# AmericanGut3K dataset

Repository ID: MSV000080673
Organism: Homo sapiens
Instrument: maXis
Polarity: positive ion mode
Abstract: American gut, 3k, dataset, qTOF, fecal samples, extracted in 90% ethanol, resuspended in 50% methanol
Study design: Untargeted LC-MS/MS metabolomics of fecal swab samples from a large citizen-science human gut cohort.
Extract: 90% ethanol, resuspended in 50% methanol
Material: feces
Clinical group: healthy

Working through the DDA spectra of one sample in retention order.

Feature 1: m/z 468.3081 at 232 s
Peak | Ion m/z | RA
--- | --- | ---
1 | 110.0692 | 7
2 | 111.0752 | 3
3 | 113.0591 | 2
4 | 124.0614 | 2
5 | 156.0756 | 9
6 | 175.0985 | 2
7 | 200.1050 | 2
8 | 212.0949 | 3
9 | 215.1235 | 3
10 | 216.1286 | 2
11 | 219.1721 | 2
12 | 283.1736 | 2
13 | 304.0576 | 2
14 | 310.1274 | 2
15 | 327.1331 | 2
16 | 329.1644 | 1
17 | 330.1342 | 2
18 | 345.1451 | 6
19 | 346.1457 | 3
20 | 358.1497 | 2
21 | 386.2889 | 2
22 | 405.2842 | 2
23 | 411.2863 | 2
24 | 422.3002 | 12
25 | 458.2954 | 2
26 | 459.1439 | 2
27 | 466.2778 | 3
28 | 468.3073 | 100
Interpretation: Composition C27H43NNaO4+; not identified further. This ion alone may not settle the call.
Assigned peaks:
m/z 113.0591 C6H9O2+
m/z 124.0614 C3H10NO4+
m/z 156.0756 C9H11NNa+
m/z 215.1235 C9H20NaO4+
m/z 422.3002 C26H41NNaO2+ loss of CH2O2
m/z 468.3073 precursor

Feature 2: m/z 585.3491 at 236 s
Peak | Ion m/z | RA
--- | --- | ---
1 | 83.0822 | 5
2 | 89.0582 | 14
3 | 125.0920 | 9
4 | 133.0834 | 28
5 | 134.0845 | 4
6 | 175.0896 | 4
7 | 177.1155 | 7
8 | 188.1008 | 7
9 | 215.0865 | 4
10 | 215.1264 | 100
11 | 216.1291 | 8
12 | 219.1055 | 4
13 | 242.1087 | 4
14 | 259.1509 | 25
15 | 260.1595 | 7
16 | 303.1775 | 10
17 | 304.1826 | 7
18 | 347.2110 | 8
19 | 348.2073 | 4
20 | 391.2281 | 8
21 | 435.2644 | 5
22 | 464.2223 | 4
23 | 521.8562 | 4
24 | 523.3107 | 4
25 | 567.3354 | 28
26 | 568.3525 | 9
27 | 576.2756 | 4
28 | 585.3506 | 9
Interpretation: Likely formula C27H52O13 ([M+H]+, ion C27H53O13+).
Assigned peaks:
m/z 89.0582 C4H9O2+
m/z 133.0834 C6H13O3+
m/z 215.0865 C17H11+
m/z 215.1264 C11H19O4+
m/z 259.1509 C13H23O5+
m/z 303.1775 C15H27O6+
m/z 391.2281 C19H35O8+
m/z 567.3354 C27H51O12+ loss of H2O
m/z 585.3506 precursor
Ranked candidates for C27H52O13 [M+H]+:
O=C(O)CCCCCCCC(=O)OCCOCCOCCOCCOCCOCCOCCOCCOCCO (in silico): 17%
O=C(CCCCCCCC(=O)OCCOCCOCCOCCOCCO)OCCOCCOCCOCCO (in silico): 4%
other: 79%

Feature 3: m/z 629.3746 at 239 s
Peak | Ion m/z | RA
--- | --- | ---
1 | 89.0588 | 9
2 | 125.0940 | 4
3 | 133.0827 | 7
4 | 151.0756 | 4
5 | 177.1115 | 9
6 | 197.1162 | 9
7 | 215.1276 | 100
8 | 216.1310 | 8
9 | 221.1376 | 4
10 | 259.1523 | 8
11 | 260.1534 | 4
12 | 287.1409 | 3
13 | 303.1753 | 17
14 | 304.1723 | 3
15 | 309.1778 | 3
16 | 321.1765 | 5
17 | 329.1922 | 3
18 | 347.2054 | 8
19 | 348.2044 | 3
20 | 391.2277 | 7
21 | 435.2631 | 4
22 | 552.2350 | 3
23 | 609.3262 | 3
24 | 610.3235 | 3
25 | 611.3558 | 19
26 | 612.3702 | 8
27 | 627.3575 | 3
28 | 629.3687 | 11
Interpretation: Likely formula C29H56O14 ([M+H]+, ion C29H57O14+).
Assigned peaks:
m/z 89.0588 C4H9O2+
m/z 177.1115 C8H17O4+
m/z 197.1162 C11H17O3+
m/z 215.1276 C11H19O4+
m/z 259.1523 C13H23O5+
m/z 347.2054 C17H31O7+
m/z 391.2277 C19H35O8+
m/z 611.3558 C29H55O13+ loss of H2O
m/z 629.3687 precursor
Ranked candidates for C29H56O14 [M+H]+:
O=C(O)CCCCCCCC(=O)OCCOCCOCCOCCOCCOCCOCCOCCOCCOCCO (in silico): 20%
other: 80%

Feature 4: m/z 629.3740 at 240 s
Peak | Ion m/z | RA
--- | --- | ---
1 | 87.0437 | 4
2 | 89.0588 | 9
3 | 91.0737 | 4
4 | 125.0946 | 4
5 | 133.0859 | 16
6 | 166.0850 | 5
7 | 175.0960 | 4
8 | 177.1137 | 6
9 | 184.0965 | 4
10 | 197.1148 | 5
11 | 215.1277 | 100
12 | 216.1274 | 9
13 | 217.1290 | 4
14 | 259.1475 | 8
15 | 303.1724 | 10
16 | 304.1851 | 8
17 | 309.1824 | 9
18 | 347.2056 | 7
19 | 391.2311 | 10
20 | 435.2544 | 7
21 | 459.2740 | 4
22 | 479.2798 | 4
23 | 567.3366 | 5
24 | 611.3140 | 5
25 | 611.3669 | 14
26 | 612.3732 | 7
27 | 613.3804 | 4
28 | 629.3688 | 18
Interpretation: Likely formula C29H56O14 ([M+H]+, ion C29H57O14+).
Assigned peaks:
m/z 89.0588 C4H9O2+
m/z 133.0859 C6H13O3+
m/z 197.1148 C11H17O3+
m/z 215.1277 C11H19O4+
m/z 259.1475 C20H19+
m/z 303.1724 C22H23O+
m/z 309.1824 C21H25O2+
m/z 347.2056 C17H31O7+
m/z 391.2311 C19H35O8+
m/z 435.2544 C21H39O9+
m/z 459.2740 C20H43O11+
m/z 479.2798 C23H43O10+
m/z 567.3366 C27H51O12+ loss of C2H6O2
m/z 629.3688 precursor
Ranked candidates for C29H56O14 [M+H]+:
O=C(O)CCCCCCCC(=O)OCCOCCOCCOCCOCCOCCOCCOCCOCCOCCO (in silico): 20%
other: 80%

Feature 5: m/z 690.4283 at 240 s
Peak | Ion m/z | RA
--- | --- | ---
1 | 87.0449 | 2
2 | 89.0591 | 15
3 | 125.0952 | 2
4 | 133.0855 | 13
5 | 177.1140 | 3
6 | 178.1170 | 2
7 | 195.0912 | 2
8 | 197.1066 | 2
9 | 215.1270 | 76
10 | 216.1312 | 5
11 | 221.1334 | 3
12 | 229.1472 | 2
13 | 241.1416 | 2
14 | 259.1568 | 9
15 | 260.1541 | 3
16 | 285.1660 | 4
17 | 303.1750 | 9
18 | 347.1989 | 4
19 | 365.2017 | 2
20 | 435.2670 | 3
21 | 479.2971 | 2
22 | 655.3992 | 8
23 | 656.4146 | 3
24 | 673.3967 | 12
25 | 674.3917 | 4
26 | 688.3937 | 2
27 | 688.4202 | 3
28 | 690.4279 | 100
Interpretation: Likely formula C31H60O15 ([M+NH4]+, ion C31H64NO15+).
Assigned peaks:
m/z 89.0591 C4H9O2+
m/z 133.0855 C6H13O3+
m/z 215.1270 C11H19O4+
m/z 285.1660 C15H25O5+
m/z 347.1989 C24H27O2+
m/z 673.3967 C31H61O15+ loss of NH3
m/z 674.3917 C30H60NO15+ loss of CH4
m/z 690.4279 precursor
Ranked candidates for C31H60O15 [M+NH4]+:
O=C(O)CCCCCCCC(=O)OCCOCCOCCOCCOCCOCCOCCOCCOCCOCCOCCO (in silico): 19%
other: 81%

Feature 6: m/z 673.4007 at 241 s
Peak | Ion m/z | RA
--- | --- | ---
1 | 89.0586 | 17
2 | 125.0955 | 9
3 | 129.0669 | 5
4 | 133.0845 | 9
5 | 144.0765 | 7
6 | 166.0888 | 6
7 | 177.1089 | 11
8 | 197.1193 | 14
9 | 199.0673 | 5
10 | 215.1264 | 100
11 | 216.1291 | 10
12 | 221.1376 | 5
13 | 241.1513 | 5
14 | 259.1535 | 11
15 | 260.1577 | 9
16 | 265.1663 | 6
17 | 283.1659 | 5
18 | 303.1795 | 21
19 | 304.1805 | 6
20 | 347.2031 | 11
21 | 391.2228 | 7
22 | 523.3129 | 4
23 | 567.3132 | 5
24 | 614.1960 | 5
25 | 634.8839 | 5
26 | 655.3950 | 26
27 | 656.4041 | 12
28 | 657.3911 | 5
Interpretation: Likely formula C31H60O15 ([M+H]+, ion C31H61O15+).
Assigned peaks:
m/z 89.0586 C4H9O2+
m/z 125.0955 C8H13O+
m/z 133.0845 C6H13O3+
m/z 177.1089 C8H17O4+
m/z 215.1264 C11H19O4+
m/z 221.1376 C10H21O5+
m/z 259.1535 C13H23O5+
m/z 283.1659 C19H23O2+
m/z 303.1795 C15H27O6+
m/z 347.2031 C17H31O7+
m/z 523.3129 C25H47O11+
Ranked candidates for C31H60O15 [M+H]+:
O=C(O)CCCCCCCC(=O)OCCOCCOCCOCCOCCOCCOCCOCCOCCOCCOCCO (in silico): 22%
other: 78%

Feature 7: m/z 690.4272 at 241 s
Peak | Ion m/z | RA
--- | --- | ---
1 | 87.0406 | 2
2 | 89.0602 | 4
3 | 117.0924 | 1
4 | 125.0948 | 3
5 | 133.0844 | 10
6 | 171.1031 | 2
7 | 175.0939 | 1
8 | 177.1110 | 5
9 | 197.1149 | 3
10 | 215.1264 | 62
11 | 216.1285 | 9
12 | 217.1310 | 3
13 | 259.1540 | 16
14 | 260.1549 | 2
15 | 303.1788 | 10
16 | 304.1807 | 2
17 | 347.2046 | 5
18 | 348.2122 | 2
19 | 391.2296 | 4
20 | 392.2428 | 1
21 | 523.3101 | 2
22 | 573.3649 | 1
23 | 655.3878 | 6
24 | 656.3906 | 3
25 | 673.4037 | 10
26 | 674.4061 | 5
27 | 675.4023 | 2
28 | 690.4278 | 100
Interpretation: Likely formula C31H60O15 ([M+NH4]+, ion C31H64NO15+).
Assigned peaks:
m/z 89.0602 C4H9O2+
m/z 125.0948 C8H13O+
m/z 133.0844 C6H13O3+
m/z 177.1110 C8H17O4+
m/z 197.1149 C11H17O3+
m/z 215.1264 C11H19O4+
m/z 259.1540 C13H23O5+
m/z 303.1788 C15H27O6+
m/z 347.2046 C17H31O7+
m/z 655.3878 C31H59O14+ loss of H2O + NH3
m/z 673.4037 C31H61O15+ loss of NH3
m/z 690.4278 precursor
Ranked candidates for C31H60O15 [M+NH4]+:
O=C(O)CCCCCCCC(=O)OCCOCCOCCOCCOCCOCCOCCOCCOCCOCCOCCO (in silico): 19%
other: 81%

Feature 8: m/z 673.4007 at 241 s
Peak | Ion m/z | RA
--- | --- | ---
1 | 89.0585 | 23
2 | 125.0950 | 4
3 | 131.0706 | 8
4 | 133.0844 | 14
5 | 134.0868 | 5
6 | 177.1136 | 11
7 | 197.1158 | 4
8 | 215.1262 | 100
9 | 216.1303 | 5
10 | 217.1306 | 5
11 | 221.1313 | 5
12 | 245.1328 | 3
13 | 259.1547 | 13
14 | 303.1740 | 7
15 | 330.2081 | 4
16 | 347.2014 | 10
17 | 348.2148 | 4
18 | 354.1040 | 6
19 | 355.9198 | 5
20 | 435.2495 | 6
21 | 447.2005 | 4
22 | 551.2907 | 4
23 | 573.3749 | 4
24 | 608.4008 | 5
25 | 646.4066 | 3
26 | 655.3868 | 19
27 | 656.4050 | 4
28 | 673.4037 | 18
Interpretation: Likely formula C31H60O15 ([M+H]+, ion C31H61O15+).
Assigned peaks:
m/z 89.0585 C4H9O2+
m/z 131.0706 C6H11O3+
m/z 133.0844 C6H13O3+
m/z 215.1262 C11H19O4+
m/z 221.1313 C17H17+
m/z 259.1547 C13H23O5+
m/z 303.1740 C22H23O+
m/z 551.2907 C22H47O15+
m/z 655.3868 C31H59O14+ loss of H2O
Ranked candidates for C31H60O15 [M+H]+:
O=C(O)CCCCCCCC(=O)OCCOCCOCCOCCOCCOCCOCCOCCOCCOCCOCCO (in silico): 22%
other: 78%

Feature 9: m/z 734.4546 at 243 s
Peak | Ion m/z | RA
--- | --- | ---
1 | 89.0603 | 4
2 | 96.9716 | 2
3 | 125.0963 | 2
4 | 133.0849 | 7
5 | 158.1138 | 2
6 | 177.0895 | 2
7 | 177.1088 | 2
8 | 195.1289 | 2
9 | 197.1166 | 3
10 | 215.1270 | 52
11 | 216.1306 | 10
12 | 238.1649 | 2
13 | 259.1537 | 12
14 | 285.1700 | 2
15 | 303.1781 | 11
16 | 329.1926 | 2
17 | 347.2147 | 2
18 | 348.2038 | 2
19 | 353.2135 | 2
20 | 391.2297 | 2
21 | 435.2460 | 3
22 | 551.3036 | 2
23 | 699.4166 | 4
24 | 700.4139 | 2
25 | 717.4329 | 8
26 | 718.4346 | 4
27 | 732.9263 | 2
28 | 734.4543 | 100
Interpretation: Likely formula C33H64O16 ([M+NH4]+, ion C33H68NO16+).
Assigned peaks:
m/z 89.0603 C4H9O2+
m/z 125.0963 C8H13O+
m/z 133.0849 C6H13O3+
m/z 197.1166 C11H17O3+
m/z 215.1270 C11H19O4+
m/z 259.1537 C13H23O5+
m/z 303.1781 C15H27O6+
m/z 329.1926 C17H29O6+
m/z 699.4166 C33H63O15+ loss of H2O + NH3
m/z 700.4139 C32H62NO15+ loss of CH6O
m/z 734.4543 precursor
Ranked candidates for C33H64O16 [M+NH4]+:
O=C(O)CCCCCCCC(=O)OCCOCCOCCOCCOCCOCCOCCOCCOCCOCCOCCOCCO (in silico): 19%
other: 81%

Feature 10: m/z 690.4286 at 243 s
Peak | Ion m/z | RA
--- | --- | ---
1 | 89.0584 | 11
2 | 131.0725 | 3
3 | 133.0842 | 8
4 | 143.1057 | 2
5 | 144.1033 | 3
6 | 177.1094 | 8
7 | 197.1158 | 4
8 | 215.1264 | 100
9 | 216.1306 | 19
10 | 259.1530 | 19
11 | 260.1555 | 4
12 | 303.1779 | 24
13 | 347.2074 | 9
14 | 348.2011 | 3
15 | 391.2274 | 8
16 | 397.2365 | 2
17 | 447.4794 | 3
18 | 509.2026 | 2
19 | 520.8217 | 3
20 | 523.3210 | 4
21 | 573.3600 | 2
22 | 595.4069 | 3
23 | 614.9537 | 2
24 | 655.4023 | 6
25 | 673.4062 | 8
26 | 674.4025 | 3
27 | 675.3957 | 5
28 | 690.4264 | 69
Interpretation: Likely formula C31H60O15 ([M+NH4]+, ion C31H64NO15+).
Assigned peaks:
m/z 89.0584 C4H9O2+
m/z 133.0842 C6H13O3+
m/z 177.1094 C8H17O4+
m/z 197.1158 C11H17O3+
m/z 215.1264 C11H19O4+
m/z 259.1530 C13H23O5+
m/z 303.1779 C15H27O6+
m/z 690.4264 precursor
Ranked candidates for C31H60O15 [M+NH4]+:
O=C(O)CCCCCCCC(=O)OCCOCCOCCOCCOCCOCCOCCOCCOCCOCCOCCO (in silico): 19%
other: 81%

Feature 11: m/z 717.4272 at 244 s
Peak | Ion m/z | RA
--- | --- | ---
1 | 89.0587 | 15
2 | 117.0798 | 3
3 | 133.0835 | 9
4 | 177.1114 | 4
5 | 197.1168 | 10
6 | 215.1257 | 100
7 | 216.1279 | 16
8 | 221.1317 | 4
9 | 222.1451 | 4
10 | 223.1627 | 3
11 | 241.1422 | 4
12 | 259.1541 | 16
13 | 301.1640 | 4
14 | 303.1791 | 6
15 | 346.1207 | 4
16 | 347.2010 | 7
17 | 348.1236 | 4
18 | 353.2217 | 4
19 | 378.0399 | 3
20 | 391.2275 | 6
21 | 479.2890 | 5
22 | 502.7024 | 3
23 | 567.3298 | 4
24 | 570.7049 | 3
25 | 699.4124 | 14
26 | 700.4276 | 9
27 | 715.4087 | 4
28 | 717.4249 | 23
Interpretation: Likely formula C33H64O16 ([M+H]+, ion C33H65O16+).
Assigned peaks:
m/z 89.0587 C4H9O2+
m/z 133.0835 C6H13O3+
m/z 177.1114 C8H17O4+
m/z 197.1168 C11H17O3+
m/z 215.1257 C11H19O4+
m/z 259.1541 C13H23O5+
m/z 303.1791 C15H27O6+
m/z 699.4124 C33H63O15+ loss of H2O
m/z 717.4249 precursor
Ranked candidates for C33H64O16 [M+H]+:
O=C(O)CCCCCCCC(=O)OCCOCCOCCOCCOCCOCCOCCOCCOCCOCCOCCOCCO (in silico): 21%
other: 79%

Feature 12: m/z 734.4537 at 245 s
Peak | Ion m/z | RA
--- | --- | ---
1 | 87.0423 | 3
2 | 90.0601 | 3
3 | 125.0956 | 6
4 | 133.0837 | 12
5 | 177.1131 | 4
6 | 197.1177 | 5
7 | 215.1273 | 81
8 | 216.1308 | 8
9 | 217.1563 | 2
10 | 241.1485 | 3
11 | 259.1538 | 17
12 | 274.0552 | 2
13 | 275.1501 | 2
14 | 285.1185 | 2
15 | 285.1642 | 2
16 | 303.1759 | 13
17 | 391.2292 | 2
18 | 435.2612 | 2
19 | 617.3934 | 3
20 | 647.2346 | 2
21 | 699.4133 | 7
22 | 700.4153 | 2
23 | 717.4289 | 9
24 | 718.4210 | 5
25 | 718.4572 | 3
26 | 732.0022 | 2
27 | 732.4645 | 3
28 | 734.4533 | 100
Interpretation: Likely formula C33H64O16 ([M+NH4]+, ion C33H68NO16+).
Assigned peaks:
m/z 125.0956 C8H13O+
m/z 133.0837 C6H13O3+
m/z 197.1177 C11H17O3+
m/z 215.1273 C11H19O4+
m/z 259.1538 C13H23O5+
m/z 303.1759 C15H27O6+
m/z 699.4133 C33H63O15+ loss of H2O + NH3
m/z 717.4289 C33H65O16+ loss of NH3
m/z 718.4210 C32H64NO16+ loss of CH4
m/z 734.4533 precursor
Ranked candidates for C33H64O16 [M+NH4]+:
O=C(O)CCCCCCCC(=O)OCCOCCOCCOCCOCCOCCOCCOCCOCCOCCOCCOCCO (in silico): 19%
other: 81%

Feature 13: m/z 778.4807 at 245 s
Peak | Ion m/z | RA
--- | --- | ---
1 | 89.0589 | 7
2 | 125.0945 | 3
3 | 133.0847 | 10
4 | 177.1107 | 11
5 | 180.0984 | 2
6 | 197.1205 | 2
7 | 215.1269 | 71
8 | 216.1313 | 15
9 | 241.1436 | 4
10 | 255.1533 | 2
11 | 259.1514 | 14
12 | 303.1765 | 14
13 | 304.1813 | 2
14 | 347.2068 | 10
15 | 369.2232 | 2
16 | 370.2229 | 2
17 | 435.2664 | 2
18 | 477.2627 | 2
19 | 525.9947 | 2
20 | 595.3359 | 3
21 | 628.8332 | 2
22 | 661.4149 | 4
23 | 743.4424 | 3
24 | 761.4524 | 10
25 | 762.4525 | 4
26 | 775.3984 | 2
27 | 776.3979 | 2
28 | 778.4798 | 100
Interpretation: Likely formula C35H68O17 ([M+NH4]+, ion C35H72NO17+).
Assigned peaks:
m/z 89.0589 C4H9O2+
m/z 133.0847 C6H13O3+
m/z 177.1107 C8H17O4+
m/z 215.1269 C11H19O4+
m/z 241.1436 C13H21O4+
m/z 259.1514 C13H23O5+
m/z 303.1765 C15H27O6+
m/z 661.4149 C34H61O12+
m/z 761.4524 C35H69O17+ loss of NH3
m/z 778.4798 precursor
Ranked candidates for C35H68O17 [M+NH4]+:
O=C(O)CCCCCCCC(=O)OCCOCCOCCOCCOCCOCCOCCOCCOCCOCCOCCOCCOCCO (in silico): 20%
other: 80%

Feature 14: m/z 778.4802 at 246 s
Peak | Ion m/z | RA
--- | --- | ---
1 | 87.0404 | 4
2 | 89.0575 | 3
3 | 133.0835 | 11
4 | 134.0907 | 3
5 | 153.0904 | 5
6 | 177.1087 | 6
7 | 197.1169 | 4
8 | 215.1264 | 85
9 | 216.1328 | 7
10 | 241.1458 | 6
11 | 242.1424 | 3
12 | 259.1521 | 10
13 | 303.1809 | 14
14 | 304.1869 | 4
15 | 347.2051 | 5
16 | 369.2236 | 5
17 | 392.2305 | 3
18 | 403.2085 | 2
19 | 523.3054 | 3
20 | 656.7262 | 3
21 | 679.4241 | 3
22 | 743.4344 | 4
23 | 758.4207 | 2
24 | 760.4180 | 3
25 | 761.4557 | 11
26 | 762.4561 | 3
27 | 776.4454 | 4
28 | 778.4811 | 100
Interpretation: Likely formula C35H68O17 ([M+NH4]+, ion C35H72NO17+).
Assigned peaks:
m/z 133.0835 C6H13O3+
m/z 153.0904 C9H13O2+
m/z 197.1169 C11H17O3+
m/z 215.1264 C11H19O4+
m/z 259.1521 C13H23O5+
m/z 347.2051 C17H31O7+
m/z 369.2236 C20H33O6+
m/z 679.4241 C34H63O13+ loss of CH9NO4
m/z 743.4344 C35H67O16+ loss of H2O + NH3
m/z 761.4557 C35H69O17+ loss of NH3
m/z 778.4811 precursor
Ranked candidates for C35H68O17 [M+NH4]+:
O=C(O)CCCCCCCC(=O)OCCOCCOCCOCCOCCOCCOCCOCCOCCOCCOCCOCCOCCO (in silico): 20%
other: 80%

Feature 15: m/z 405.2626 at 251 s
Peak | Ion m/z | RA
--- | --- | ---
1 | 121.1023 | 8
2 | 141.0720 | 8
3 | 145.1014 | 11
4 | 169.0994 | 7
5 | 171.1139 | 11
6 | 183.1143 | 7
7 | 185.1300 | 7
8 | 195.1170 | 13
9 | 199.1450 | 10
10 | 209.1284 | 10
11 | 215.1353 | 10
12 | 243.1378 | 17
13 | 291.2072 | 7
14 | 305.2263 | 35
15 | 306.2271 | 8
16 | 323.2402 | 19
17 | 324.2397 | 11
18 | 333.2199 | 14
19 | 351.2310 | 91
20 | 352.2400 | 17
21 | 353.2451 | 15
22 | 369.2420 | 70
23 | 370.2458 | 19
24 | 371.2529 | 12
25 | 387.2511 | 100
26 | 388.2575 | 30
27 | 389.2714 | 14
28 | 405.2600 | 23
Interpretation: C24H36O5, [M+H]+: 3a-7,12-diketo-cholanic-acid or an isomer (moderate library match). CC(CCC(=O)O)C1CCC2C3C(=O)CC4CC(O)CCC4(C)C3CC(=O)C12C.
Assigned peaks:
m/z 185.1300 C14H17+
m/z 195.1170 C15H15+
m/z 199.1450 C15H19+
m/z 243.1378 C16H19O2+
m/z 305.2263 C23H29+
m/z 333.2199 C24H29O+ loss of H8O4
m/z 351.2310 C24H31O2+ loss of 3 H2O
m/z 369.2420 C24H33O3+ loss of 2 H2O
m/z 387.2511 C24H35O4+ loss of H2O
m/z 405.2600 precursor

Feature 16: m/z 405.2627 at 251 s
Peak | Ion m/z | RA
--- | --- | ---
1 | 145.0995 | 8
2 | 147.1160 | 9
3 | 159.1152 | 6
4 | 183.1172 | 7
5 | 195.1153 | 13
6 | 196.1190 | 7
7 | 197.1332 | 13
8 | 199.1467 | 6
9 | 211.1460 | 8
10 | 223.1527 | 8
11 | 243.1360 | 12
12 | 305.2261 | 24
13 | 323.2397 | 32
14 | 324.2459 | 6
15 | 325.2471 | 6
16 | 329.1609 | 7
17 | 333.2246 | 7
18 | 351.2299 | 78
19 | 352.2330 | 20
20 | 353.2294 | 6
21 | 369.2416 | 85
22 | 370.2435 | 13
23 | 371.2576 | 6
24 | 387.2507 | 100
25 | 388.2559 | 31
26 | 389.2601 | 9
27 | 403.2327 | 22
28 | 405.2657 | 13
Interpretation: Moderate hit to 3a-7,12-diketo-cholanic-acid, CC(CCC(=O)O)C1CCC2C3C(=O)CC4CC(O)CCC4(C)C3CC(=O)C12C; C24H36O5 as [M+H]+. The formula is firmer than the structure.
Assigned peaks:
m/z 195.1153 C15H15+
m/z 197.1332 C15H17+
m/z 199.1467 C15H19+
m/z 211.1460 C16H19+
m/z 243.1360 C16H19O2+
m/z 305.2261 C23H29+
m/z 351.2299 C24H31O2+ loss of 3 H2O
m/z 369.2416 C24H33O3+ loss of 2 H2O
m/z 387.2507 C24H35O4+ loss of H2O

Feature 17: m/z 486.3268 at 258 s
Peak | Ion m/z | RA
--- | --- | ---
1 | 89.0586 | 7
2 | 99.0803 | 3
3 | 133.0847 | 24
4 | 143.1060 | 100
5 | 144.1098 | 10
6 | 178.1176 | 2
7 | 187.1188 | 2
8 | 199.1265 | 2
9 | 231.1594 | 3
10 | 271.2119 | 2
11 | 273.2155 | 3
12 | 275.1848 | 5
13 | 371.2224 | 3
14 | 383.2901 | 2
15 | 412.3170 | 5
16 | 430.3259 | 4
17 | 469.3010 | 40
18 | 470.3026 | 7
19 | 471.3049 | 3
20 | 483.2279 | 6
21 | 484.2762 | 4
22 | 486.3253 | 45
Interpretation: Likely formula C22H44O10 ([M+NH4]+, ion C22H48NO10+).
Assigned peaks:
m/z 89.0586 C4H9O2+
m/z 133.0847 C6H13O3+
m/z 143.1060 C8H15O2+
m/z 469.3010 C22H45O10+ loss of NH3
m/z 486.3253 precursor
Ranked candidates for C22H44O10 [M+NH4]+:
CCCCCC(=O)OCCOCCOCCOCCOCCOCCOCCOCCO: 45%
other: 55%

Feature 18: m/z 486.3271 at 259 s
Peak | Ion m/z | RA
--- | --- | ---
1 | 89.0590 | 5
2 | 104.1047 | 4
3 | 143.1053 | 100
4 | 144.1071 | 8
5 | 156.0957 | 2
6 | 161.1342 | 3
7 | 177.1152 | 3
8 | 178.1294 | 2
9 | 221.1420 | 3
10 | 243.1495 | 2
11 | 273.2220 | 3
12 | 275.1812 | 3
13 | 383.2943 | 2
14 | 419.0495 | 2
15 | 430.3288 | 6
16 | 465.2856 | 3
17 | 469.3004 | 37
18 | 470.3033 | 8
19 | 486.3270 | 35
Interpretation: Likely formula C22H44O10 ([M+NH4]+, ion C22H48NO10+).
Assigned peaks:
m/z 89.0590 C4H9O2+
m/z 143.1053 C8H15O2+
m/z 469.3004 C22H45O10+ loss of NH3
m/z 486.3270 precursor
Ranked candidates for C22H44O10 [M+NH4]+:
CCCCCC(=O)OCCOCCOCCOCCOCCOCCOCCOCCO: 45%
other: 55%

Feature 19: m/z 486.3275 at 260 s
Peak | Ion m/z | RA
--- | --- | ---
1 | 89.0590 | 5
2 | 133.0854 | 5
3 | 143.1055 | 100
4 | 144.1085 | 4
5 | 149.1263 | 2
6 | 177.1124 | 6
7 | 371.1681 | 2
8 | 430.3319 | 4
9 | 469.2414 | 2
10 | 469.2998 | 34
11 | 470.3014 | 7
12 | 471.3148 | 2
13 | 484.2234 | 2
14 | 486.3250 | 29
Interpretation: Likely formula C22H44O10 ([M+NH4]+, ion C22H48NO10+).
Assigned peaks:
m/z 89.0590 C4H9O2+
m/z 133.0854 C6H13O3+
m/z 143.1055 C8H15O2+
m/z 177.1124 C8H17O4+
m/z 469.2998 C22H45O10+ loss of NH3
m/z 486.3250 precursor
Ranked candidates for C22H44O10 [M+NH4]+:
CCCCCC(=O)OCCOCCOCCOCCOCCOCCOCCOCCO: 45%
other: 55%

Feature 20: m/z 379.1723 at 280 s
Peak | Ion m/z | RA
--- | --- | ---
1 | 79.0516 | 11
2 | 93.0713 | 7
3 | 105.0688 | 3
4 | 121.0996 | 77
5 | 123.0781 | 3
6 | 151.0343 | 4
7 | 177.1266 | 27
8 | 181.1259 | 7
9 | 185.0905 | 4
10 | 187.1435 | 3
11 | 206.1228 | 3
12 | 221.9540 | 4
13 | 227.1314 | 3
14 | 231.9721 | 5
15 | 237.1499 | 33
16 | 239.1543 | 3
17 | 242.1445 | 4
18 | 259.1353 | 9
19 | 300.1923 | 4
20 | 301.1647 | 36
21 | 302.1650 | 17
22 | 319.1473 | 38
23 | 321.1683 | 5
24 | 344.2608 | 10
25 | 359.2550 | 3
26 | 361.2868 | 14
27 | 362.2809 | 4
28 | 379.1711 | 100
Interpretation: Likely formula C18H28O7 ([M+Na]+, ion C18H28NaO7+).
Assigned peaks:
m/z 105.0688 C8H9+
m/z 151.0343 C6H8NaO3+
m/z 177.1266 C12H17O+
m/z 185.0905 C11H14NaO+
m/z 301.1647 C15H25O6+ loss of C3H3NaO
m/z 319.1473 C16H24NaO5+ loss of C2H4O2
m/z 379.1711 precursor

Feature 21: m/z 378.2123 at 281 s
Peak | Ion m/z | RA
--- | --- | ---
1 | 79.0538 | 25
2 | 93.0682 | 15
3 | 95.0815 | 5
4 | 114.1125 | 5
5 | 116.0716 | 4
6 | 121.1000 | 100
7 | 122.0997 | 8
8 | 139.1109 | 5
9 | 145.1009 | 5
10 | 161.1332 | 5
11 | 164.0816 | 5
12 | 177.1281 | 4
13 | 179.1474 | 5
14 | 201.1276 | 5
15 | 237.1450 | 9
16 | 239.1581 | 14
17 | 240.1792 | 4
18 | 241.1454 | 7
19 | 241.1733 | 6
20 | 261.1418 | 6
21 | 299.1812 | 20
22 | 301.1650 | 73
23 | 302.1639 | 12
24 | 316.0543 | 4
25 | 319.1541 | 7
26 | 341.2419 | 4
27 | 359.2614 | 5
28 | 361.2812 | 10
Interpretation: Likely formula C17H28O8 ([M+NH4]+, ion C17H32NO8+).
Assigned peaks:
m/z 79.0538 C6H7+
m/z 93.0682 C7H9+
m/z 121.1000 C9H13+
m/z 139.1109 C9H15O+
m/z 145.1009 C11H13+
m/z 161.1332 C12H17+
m/z 177.1281 C12H17O+
m/z 201.1276 C14H17O+
m/z 237.1450 C14H21O3+
m/z 299.1812 C16H27O5+ loss of CH5NO3
m/z 301.1650 C15H25O6+ loss of C2H7NO2
Ranked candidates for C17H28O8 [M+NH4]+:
[5-acetyloxy-3,3-bis(2-acetyloxyethyl)pentyl] acetate, CC(=O)OCCC(CCOC(C)=O)(CCOC(C)=O)CCOC(C)=O: 14%
4,6,8-triacetyloxynonan-2-yl acetate, CC(=O)OC(C)CC(CC(CC(C)OC(C)=O)OC(C)=O)OC(C)=O: 11%
[(2R,3R,4R,5S)-3,4,5-triacetyloxynonan-2-yl] acetate, CCCCC(OC(C)=O)C(OC(C)=O)C(OC(C)=O)C(C)OC(C)=O: 6%
CC(=O)OCC(CCCCCC(COC(C)=O)OC(C)=O)OC(C)=O (in silico): 3%
other: 66%

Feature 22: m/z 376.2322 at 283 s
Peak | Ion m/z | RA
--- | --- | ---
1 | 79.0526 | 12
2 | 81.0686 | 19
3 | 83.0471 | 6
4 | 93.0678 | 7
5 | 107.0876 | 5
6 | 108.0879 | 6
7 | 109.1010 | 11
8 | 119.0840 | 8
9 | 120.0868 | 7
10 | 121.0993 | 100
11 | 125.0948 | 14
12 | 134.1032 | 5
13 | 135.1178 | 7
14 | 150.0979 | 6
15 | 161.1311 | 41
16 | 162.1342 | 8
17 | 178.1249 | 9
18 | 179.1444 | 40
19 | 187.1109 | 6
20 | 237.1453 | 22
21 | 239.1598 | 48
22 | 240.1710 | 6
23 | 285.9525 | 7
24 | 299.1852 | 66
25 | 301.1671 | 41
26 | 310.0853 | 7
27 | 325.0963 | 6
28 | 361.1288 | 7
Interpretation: Likely formula C18H30O7 ([M+NH4]+, ion C18H34NO7+).
Assigned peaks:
m/z 79.0526 C6H7+
m/z 81.0686 C6H9+
m/z 83.0471 C5H7O+
m/z 93.0678 C7H9+
m/z 109.1010 C8H13+
m/z 119.0840 C9H11+
m/z 121.0993 C9H13+
m/z 125.0948 C8H13O+
m/z 135.1178 C10H15+
m/z 161.1311 C12H17+
m/z 187.1109 C13H15O+
m/z 239.1598 C14H23O3+
m/z 299.1852 C16H27O5+ loss of C2H7NO2
